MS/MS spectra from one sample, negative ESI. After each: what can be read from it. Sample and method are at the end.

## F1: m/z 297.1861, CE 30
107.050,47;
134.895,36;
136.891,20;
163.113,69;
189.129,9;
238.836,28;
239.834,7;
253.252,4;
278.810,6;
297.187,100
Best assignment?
Ion C20H25O2-, likely [M-H]- of C20H26O2; structure open. Confidence 0.96. It comes off at 6.1 min.
Fragment ions: 297.187 C20H25O2- precursor; 189.129 C13H17O-; 163.113 C11H15O-; 107.050 C7H7O-

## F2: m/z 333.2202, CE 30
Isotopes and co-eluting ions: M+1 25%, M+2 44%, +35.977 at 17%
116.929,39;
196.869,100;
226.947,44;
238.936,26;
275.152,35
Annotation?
Unassigned. It comes off at 6.1 min.

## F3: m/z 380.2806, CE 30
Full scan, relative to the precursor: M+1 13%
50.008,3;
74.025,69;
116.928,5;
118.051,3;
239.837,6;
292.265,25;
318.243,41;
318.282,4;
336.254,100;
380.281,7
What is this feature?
Ion C22H38NO4-, likely [M-H]- of C22H39NO4; structure open. Confidence 0.99. It comes off at 6.1 min.
Fragment ions: 380.281 C22H38NO4- precursor; 336.254 C20H34NO3- (C2H4O lost); 318.243 C20H32NO2- (C2H6O2 lost); 292.265 C19H34NO- (C3H4O3 lost); 74.025 C2H4NO2-

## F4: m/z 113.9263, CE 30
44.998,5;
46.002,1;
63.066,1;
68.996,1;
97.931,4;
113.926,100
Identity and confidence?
Not annotated. It comes off at 6.4 min.

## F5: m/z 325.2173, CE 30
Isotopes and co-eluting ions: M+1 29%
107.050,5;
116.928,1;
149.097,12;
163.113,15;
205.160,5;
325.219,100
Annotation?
Ion C22H29O2-, likely [M-H]- of C22H30O2; structure open. Class: Benzene and substituted derivatives. Confidence 1.00. It comes off at 6.4 min.
Fragment ions: 325.219 C22H29O2- precursor; 205.160 C14H21O-; 163.113 C11H15O-; 149.097 C10H13O-; 107.050 C7H7O-
Structure candidates for C22H30O2 [M-H]-, most likely first: 15% Cc1cc(Cc2cc(C)cc(C(C)(C)C)c2O)c(O)c(C(C)C)c1; 6% 2,4-ditert-butyl-6-[(2-hydroxy-5-methylphenyl)methyl]phenol, Cc1ccc(O)c(Cc2cc(C(C)(C)C)cc(C(C)(C)C)c2O)c1; 3% 2,6-ditert-butyl-4-[(2-hydroxy-5-methylphenyl)methyl]phenol, Cc1ccc(O)c(Cc2cc(C(C)(C)C)c(O)c(C(C)(C)C)c2)c1; 76% none of these

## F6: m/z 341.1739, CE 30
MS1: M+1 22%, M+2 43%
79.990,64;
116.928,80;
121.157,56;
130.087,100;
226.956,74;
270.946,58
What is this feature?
Unknown. It comes off at 6.5 min.

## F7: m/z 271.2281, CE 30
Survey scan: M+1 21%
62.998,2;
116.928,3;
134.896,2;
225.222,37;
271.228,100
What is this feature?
Ion formula C16H31O3-; adduct and structure open. Confidence 1.00. It comes off at 6.6 min.
Fragment ions: 271.228 C16H31O3- precursor; 225.222 C15H29O- (CH2O2 lost)

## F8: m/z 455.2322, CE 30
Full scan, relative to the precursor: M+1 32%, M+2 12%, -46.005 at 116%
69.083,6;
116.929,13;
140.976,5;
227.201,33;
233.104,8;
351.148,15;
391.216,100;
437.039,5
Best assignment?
No annotation. It comes off at 6.6 min.

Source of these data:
Organism or sample type: Lacticaseibacillus casei
Instrument: Thermo Orbitrap Exploris 120
Run details: genotype: wild type; method: negative ion mode, reversed phase; treatment: hydrogen peroxide oxidative stress; dose: 1.5 mM; medium: MRS; material: bacterial cells; time: 2 hours
Data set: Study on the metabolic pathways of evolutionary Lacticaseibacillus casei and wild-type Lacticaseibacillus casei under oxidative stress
